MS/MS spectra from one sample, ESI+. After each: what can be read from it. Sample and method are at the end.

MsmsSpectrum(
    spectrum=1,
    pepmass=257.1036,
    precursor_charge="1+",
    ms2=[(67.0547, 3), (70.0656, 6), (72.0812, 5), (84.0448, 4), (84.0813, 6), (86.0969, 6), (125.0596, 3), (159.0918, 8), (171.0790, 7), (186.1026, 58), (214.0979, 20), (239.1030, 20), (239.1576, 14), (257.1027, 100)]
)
Ion formula C13H13N4O2+; adduct and structure open. May be an in-source fragment. Confidence 0.97. RT 138 s.
Annotated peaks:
  257.1027 C13H13N4O2+ precursor
  214.0979 C12H12N3O+
  186.1026 C11H12N3+
  171.0790 C10H9N3+•
  159.0918 C10H11N2+
  125.0596 C7H9O2+
  84.0448 C4H6NO+
  70.0656 C4H8N+
  67.0547 C5H7+

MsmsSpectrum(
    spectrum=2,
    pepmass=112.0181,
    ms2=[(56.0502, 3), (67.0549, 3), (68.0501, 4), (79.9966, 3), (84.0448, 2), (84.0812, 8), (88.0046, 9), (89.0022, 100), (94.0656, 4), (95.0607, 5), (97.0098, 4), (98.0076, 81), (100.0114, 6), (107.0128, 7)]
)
No confident match or formula. RT 98 s.

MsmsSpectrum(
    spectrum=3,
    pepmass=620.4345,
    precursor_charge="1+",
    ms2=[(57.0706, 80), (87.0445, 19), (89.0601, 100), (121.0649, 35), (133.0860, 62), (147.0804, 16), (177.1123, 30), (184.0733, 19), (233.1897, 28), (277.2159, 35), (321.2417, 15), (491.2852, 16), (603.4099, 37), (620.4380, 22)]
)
Ion formula C32H62NO10+; adduct and structure open. Confidence 1.00. RT 177 s.
Annotated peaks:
  620.4380 C32H62NO10+ precursor
  603.4099 C32H59O10+
  491.2852 C24H43O10+
  321.2417 C20H33O3+
  277.2159 C18H29O2+
  233.1897 C16H25O+
  184.0733 C9H12O4+•
  177.1123 C8H17O4+
  147.0804 C10H11O+
  133.0860 C6H13O3+
  121.0649 C8H9O+
  89.0601 C4H9O2+
  87.0445 C4H7O2+
  57.0706 C4H9+

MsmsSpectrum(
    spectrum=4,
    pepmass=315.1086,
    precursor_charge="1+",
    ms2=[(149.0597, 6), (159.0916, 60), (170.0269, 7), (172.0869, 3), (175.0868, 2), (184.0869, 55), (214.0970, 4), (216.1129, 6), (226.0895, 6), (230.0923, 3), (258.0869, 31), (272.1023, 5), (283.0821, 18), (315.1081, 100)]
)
C15H15N4O4+; most likely C15H14N4O4 as [M+H]+. No structure assigned. Likely class: Pteridines and derivatives. Confidence 0.94. RT 141 s.
Annotated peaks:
  315.1081 C15H15N4O4+ precursor
  283.0821 C14H11N4O3+
  272.1023 C14H14N3O3+
  258.0869 C13H12N3O3+
  230.0923 C12H12N3O2+
  216.1129 C12H14N3O+
  214.0970 C12H12N3O+
  184.0869 C11H10N3+
  175.0868 C10H11N2O+
  172.0869 C10H10N3+
  159.0916 C10H11N2+
  149.0597 C9H9O2+

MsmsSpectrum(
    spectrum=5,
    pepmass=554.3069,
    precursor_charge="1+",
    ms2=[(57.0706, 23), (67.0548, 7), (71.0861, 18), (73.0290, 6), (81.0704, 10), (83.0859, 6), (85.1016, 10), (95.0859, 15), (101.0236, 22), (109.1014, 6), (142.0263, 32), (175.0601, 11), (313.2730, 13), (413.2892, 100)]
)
Ion formula C25H49NO10P+; adduct and structure open. Likely class: Glycerophospholipids. Confidence 1.00. RT 175 s.
Annotated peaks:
  413.2892 C23H41O6+
  313.2730 C19H37O3+
  175.0601 C7H11O5+
  142.0263 C2H9NO4P+
  109.1014 C8H13+
  101.0236 C4H5O3+
  95.0859 C7H11+
  85.1016 C6H13+
  83.0859 C6H11+
  81.0704 C6H9+
  73.0290 C3H5O2+
  71.0861 C5H11+
  67.0548 C5H7+
  57.0706 C4H9+

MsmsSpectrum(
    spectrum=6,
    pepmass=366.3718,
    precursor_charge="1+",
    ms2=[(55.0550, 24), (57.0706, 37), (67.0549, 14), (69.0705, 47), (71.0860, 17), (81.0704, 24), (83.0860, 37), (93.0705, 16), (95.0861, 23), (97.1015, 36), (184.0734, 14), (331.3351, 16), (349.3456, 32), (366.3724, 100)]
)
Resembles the [M+H]+ spectrum of FA 18:1 amide (m/z 282.2791); the precursor differs by +C6H12. That gives C24H47NO ([M+H]+). Most simply C6H12 more (longer chain), position undetermined. RT 218 s.
Annotated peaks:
  366.3724 C24H48NO+ precursor
  349.3456 C24H45O+
  331.3351 C24H43+
  97.1015 C7H13+
  95.0861 C7H11+
  93.0705 C7H9+
  83.0860 C6H11+
  81.0704 C6H9+
  71.0860 C5H11+
  69.0705 C5H9+
  67.0549 C5H7+
  57.0706 C4H9+
  55.0550 C4H7+

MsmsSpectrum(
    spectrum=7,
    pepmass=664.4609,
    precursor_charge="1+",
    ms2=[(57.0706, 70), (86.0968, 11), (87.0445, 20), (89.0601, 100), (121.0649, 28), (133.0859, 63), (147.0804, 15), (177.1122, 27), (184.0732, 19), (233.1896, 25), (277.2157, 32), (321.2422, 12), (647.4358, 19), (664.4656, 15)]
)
C34H66NO11+; most likely C34H62O11 as [M+NH4]+. No structure assigned. Confidence 0.99. RT 177 s.
Possible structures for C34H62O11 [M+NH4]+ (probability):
  Oxtoxynol-10, CC(C)(C)CC(C)(C)c1ccc(OCCOCCOCCOCCOCCOCCOCCOCCOCCOCCO)cc1 (0.48)
  CCCCCCCCc1ccc(OCCOCCOCCOCCOCCOCCOCCOCCOCCOCCO)cc1 (0.10)
  something else (0.42)
Annotated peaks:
  664.4656 C34H66NO11+ precursor
  647.4358 C34H63O11+
  321.2422 C20H33O3+
  277.2157 C18H29O2+
  233.1896 C16H25O+
  184.0732 C9H12O4+•
  177.1122 C8H17O4+
  147.0804 C10H11O+
  133.0859 C6H13O3+
  121.0649 C8H9O+
  89.0601 C4H9O2+
  87.0445 C4H7O2+
  57.0706 C4H9+

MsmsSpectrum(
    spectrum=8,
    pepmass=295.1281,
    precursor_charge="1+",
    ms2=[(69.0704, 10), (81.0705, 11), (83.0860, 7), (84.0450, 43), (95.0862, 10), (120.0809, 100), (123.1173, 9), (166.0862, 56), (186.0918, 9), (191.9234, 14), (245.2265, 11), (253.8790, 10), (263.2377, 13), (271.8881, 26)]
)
Best structure, with high confidence: Glutamylphenylalanine, NC(CCC(=O)NC(Cc1ccccc1)C(=O)O)C(=O)O (C14H18N2O5, [M+H]+). Likely class: Carboxylic acids and derivatives. Confidence 1.00. RT 105 s.
Possible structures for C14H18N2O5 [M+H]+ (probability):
  Glutamylphenylalanine, NC(CCC(=O)NC(Cc1ccccc1)C(=O)O)C(=O)O (1.00)
  something else (0.00)
Annotated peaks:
  186.0918 C12H12NO+
  166.0862 C9H12NO2+ (piece *NC(Cc1ccccc1)C(=O)O)
  123.1173 C9H15+
  120.0809 C8H10N+ phenylalanine immonium
  95.0862 C7H11+
  84.0450 C4H6NO+
  83.0860 C6H11+
  81.0705 C6H9+
  69.0704 C5H9+

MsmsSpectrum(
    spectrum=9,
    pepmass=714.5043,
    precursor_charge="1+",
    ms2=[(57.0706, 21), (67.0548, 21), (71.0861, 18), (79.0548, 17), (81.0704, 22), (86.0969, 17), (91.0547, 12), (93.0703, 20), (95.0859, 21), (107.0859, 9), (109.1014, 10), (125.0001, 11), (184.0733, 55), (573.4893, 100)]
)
Ion formula C39H73NO8P+; adduct and structure open. Confidence 0.99. RT 207 s.
Annotated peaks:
  573.4893 C37H65O4+
  184.0733 C5H15NO4P+
  125.0001 C2H6O4P+
  109.1014 C8H13+
  107.0859 C8H11+
  95.0859 C7H11+
  93.0703 C7H9+
  91.0547 C7H7+
  86.0969 C5H12N+
  81.0704 C6H9+
  79.0548 C6H7+
  71.0861 C5H11+
  67.0548 C5H7+
  57.0706 C4H9+

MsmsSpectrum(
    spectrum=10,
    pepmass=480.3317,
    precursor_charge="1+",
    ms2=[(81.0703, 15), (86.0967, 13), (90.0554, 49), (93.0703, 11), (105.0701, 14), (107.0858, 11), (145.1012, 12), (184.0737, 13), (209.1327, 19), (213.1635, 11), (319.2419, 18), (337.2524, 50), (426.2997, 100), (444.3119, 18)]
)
Ala-CA, CC(NC(=O)CCC(C)C1CCC2C3C(O)CC4CC(O)CCC4(C)C3CC(O)C12C)C(=O)O or a close isomer (C27H45NO6, [M+H]+). Likely class: Steroids and steroid derivatives. Confidence 0.92. RT 158 s.
Possible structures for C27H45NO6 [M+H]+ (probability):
  Ala-CA, CC(NC(=O)CCC(C)C1CCC2C3C(O)CC4CC(O)CCC4(C)C3CC(O)C12C)C(=O)O (0.17)
  CC(CCC(=O)NCCC(=O)O)C1CCC2C3C(O)CC4CC(O)CCC4(C)C3CC(O)C12C (0.03)
  something else (0.80)
Annotated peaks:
  444.3119 C27H42NO4+
  426.2997 C27H40NO3+
  337.2524 C24H33O+
  319.2419 C24H31+
  213.1635 C16H21+
  209.1327 C16H17+
  184.0737 C9H12O4+•
  145.1012 C11H13+
  107.0858 C8H11+
  105.0701 C8H9+
  93.0703 C7H9+
  90.0554 C3H8NO2+
  86.0967 C5H12N+
  81.0703 C6H9+

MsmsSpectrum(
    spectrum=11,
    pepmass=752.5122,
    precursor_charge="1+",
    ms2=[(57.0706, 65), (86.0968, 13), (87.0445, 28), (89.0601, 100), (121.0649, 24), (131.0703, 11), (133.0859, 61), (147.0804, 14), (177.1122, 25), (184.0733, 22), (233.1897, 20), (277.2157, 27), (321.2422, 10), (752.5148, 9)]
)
C38H74NO13+; most likely C38H70O13 as [M+NH4]+. No structure assigned. Confidence 0.96. RT 176 s.
Possible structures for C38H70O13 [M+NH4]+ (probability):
  CC(C)(C)CC(C)(C)c1ccc(OCCOCCOCCOCCOCCOCCOCCOCCOCCOCCOCCOCCO)cc1 (0.48)
  CCCCCCCCc1ccc(OCCOCCOCCOCCOCCOCCOCCOCCOCCOCCOCCOCCO)cc1 (0.09)
  something else (0.43)
Annotated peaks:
  752.5148 C38H74NO13+ precursor
  321.2422 C20H33O3+
  277.2157 C18H29O2+
  233.1897 C16H25O+
  184.0733 C9H12O4+•
  177.1122 C8H17O4+
  147.0804 C10H11O+
  133.0859 C6H13O3+
  131.0703 C6H11O3+
  121.0649 C8H9O+
  89.0601 C4H9O2+
  87.0445 C4H7O2+
  57.0706 C4H9+

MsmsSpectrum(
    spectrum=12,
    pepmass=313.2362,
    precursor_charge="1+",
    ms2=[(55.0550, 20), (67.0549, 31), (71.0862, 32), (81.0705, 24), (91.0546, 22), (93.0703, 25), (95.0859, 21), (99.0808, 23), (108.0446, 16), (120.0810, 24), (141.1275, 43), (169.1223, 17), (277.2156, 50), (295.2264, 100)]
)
Ion C18H33O4+; neutral C18H32O4, RDBE 3; structure open. RT 161 s.
Annotated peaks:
  295.2264 C18H31O3+
  277.2156 C18H29O2+
  169.1223 C10H17O2+
  141.1275 C9H17O+
  99.0808 C6H11O+
  95.0859 C7H11+
  93.0703 C7H9+
  91.0546 C7H7+
  81.0705 C6H9+
  71.0862 C5H11+
  67.0549 C5H7+
  55.0550 C4H7+

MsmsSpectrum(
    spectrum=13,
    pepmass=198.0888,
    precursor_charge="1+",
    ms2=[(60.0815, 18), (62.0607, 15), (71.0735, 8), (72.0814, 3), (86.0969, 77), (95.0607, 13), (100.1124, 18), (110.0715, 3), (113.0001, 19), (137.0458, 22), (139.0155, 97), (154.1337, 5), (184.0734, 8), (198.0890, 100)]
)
Level 3: related to the [M+H]+ ion of Phosphocholine, C[N+](C)(C)CCOP(=O)([O-])O, with +CH2 (+14.0157 Da). That gives C6H16NO4P ([M+H]+). The formula is firmer than the structure. RT 24 s.
Annotated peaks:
  198.0890 C6H17NO4P+ precursor
  139.0155 C3H8O4P+
  113.0001 CH6O4P+
  100.1124 C6H14N+
  86.0969 C5H12N+
  72.0814 C4H10N+
  60.0815 C3H10N+

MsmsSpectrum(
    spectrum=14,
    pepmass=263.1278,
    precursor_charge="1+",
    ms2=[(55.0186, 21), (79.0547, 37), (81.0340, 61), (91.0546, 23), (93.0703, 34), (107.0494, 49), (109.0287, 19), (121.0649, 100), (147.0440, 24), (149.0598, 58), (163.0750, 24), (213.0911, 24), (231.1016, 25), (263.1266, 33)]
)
Ion formula C15H19O4+; adduct and structure open. Confidence 0.97. RT 144 s.
Annotated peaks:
  263.1266 C15H19O4+ precursor
  231.1016 C14H15O3+
  213.0911 C14H13O2+
  163.0750 C10H11O2+
  149.0598 C9H9O2+
  147.0440 C9H7O2+
  121.0649 C8H9O+
  109.0287 C6H5O2+
  107.0494 C7H7O+
  93.0703 C7H9+
  91.0546 C7H7+
  81.0340 C5H5O+
  79.0547 C6H7+
  55.0186 C3H3O+

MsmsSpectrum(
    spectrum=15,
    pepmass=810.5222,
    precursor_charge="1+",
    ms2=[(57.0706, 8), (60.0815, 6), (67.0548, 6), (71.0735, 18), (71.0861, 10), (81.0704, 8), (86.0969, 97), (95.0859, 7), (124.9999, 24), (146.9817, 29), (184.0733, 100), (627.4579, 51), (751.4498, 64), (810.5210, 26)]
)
Ion formula C42H78NNaO10P+; adduct and structure open. Likely class: Glycerophospholipids. Another ion of the same compound would help confirm this. Confidence 0.93. RT 198 s.
Annotated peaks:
  810.5210 C42H78NNaO10P+ precursor
  146.9817 C2H5NaO4P+
  95.0859 C7H11+
  86.0969 C5H12N+
  81.0704 C6H9+
  71.0861 C5H11+
  67.0548 C5H7+
  60.0815 C3H10N+
  57.0706 C4H9+

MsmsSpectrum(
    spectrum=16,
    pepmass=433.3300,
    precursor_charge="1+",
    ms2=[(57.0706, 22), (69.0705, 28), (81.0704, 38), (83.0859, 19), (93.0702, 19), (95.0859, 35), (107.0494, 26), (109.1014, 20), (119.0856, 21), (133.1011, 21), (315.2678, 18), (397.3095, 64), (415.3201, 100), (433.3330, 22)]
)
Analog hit: cholestan-6-oxo-3,5-diol (LMST01010126) | CC(C)CCCC(C)C1CCC2C3CC(=O)C4(O)CC(O)CCC4(C)C3CCC12C | [M+H-H2O]+ | delta +31.9898 | +O2. That gives C27H45O4+. The formula is firmer than the structure. RT 186 s.
Annotated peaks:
  433.3330 C27H45O4+ precursor
  415.3201 C27H43O3+
  397.3095 C27H41O2+
  133.1011 C10H13+
  119.0856 C9H11+
  109.1014 C8H13+
  95.0859 C7H11+
  93.0702 C7H9+
  83.0859 C6H11+
  81.0704 C6H9+
  69.0705 C5H9+
  57.0706 C4H9+

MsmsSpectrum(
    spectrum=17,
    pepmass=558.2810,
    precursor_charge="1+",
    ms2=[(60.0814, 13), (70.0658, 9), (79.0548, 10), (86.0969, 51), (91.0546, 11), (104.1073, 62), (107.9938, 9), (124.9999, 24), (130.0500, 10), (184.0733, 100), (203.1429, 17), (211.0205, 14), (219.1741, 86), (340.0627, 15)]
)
Formula only (level 4): C27H44NO9P, [M+H]+. RT 156 s.
Annotated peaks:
  219.1741 C15H23O+
  203.1429 C14H19O+
  184.0733 C5H15NO4P+
  130.0500 C5H8NO3+
  124.9999 C2H6O4P+
  107.9938 CH2NO5+
  104.1073 C5H14NO+
  91.0546 C7H7+
  86.0969 C5H12N+
  79.0548 C6H7+
  70.0658 C4H8N+
  60.0814 C3H10N+

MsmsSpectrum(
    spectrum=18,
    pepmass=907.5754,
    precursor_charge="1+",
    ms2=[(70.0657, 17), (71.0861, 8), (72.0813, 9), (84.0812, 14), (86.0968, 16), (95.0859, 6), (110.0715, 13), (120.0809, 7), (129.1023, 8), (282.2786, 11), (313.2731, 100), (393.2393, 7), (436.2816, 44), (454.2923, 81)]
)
Ion formula C42H89N2O14P2+; adduct and structure open. Likely class: Glycerophospholipids. Confidence 0.99. RT 174 s.
Annotated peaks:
  436.2816 C21H43NO6P+
  313.2731 C19H37O3+
  282.2786 C18H36NO+
  129.1023 C6H13N2O+
  120.0809 C8H10N+
  95.0859 C7H11+
  86.0968 C5H12N+
  84.0812 C5H10N+
  72.0813 C4H10N+
  71.0861 C5H11+
  70.0657 C4H8N+

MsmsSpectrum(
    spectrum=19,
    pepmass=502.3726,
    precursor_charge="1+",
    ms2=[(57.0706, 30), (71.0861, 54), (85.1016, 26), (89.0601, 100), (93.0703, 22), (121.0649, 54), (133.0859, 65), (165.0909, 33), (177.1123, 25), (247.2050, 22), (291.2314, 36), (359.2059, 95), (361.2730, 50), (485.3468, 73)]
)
Ion formula C27H52NO7+; adduct and structure open. Likely class: Benzene and substituted derivatives. Confidence 1.00. RT 182 s.
Annotated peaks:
  485.3468 C27H49O7+
  359.2059 C18H31O7+
  247.2050 C17H27O+
  165.0909 C10H13O2+
  121.0649 C8H9O+
  93.0703 C7H9+
  85.1016 C6H13+
  71.0861 C5H11+
  57.0706 C4H9+

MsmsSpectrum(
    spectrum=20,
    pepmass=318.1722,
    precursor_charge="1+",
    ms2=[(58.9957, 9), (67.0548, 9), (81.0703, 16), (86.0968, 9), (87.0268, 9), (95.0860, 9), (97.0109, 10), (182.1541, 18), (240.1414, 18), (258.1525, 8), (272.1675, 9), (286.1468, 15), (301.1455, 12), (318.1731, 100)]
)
C15H28NO4S+; most likely C15H27NO4S as [M+H]+. No structure assigned. Confidence 0.87. RT 152 s.
Possible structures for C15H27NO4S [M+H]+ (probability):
  COC(=O)CCCCCCCCCC1NC(C(=O)O)CS1 (in silico) (0.19)
  O=C(O)CCCCCCCCCCC1NC(C(=O)O)CS1 (in silico) (0.03)
  something else (0.78)
Annotated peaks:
  318.1731 C15H28NO4S+ precursor
  286.1468 C14H24NO3S+
  272.1675 C14H26NO2S+
  258.1525 C13H24NO2S+
  240.1414 C13H22NOS+
  182.1541 C11H20NO+
  97.0109 C5H5S+
  95.0860 C7H11+
  87.0268 C4H7S+
  86.0968 C5H12N+
  81.0703 C6H9+
  67.0548 C5H7+
  58.9957 C2H3S+

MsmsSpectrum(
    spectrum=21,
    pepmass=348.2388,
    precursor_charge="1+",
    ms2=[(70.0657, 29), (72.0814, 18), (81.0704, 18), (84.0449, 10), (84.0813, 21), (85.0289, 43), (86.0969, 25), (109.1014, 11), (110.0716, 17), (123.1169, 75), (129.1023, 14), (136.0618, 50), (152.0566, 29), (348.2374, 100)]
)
acylcarnitine; CAR 10:0;O2; C17H33NO6; [M+H]+. RT 130 s.
Annotated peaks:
  348.2374 C17H34NO6+ precursor
  152.0566 C4H10NO5+
  136.0618 C4H10NO4+
  123.1169 C9H15+
  109.1014 C8H13+
  86.0969 C5H12N+
  85.0289 C4H5O2+
  84.0813 C5H10N+
  84.0449 C4H6NO+
  81.0704 C6H9+
  72.0814 C4H10N+
  70.0657 C4H8N+

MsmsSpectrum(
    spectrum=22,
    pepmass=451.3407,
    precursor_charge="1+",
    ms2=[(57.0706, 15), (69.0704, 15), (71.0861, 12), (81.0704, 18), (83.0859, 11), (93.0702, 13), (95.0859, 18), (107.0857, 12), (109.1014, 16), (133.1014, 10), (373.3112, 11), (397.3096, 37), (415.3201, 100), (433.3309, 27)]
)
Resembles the [M+H]+ spectrum of cholestan-6-oxo-3,5-diol (LMST01010126) (CC(C)CCCC(C)C1CCC2C3CC(=O)C4(O)CC(O)CCC4(C)C3CCC12C, m/z 419.3520); the precursor differs by +O2. That gives C27H46O5 ([M+H]+). The scaffold is a hypothesis. RT 186 s.
Annotated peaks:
  433.3309 C27H45O4+
  415.3201 C27H43O3+
  397.3096 C27H41O2+
  373.3112 C25H41O2+
  133.1014 C10H13+
  109.1014 C8H13+
  107.0857 C8H11+
  95.0859 C7H11+
  93.0702 C7H9+
  83.0859 C6H11+
  81.0704 C6H9+
  71.0861 C5H11+
  69.0704 C5H9+
  57.0706 C4H9+

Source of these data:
Sample origin: Golden Syrian hamster
Instrument: Q Exactive Plus
Run details: method: C8 column, positive mode, Q Exactive Plus; health: infected with Leishmania donovani; material: liver; treatment: no antibiotics
Study: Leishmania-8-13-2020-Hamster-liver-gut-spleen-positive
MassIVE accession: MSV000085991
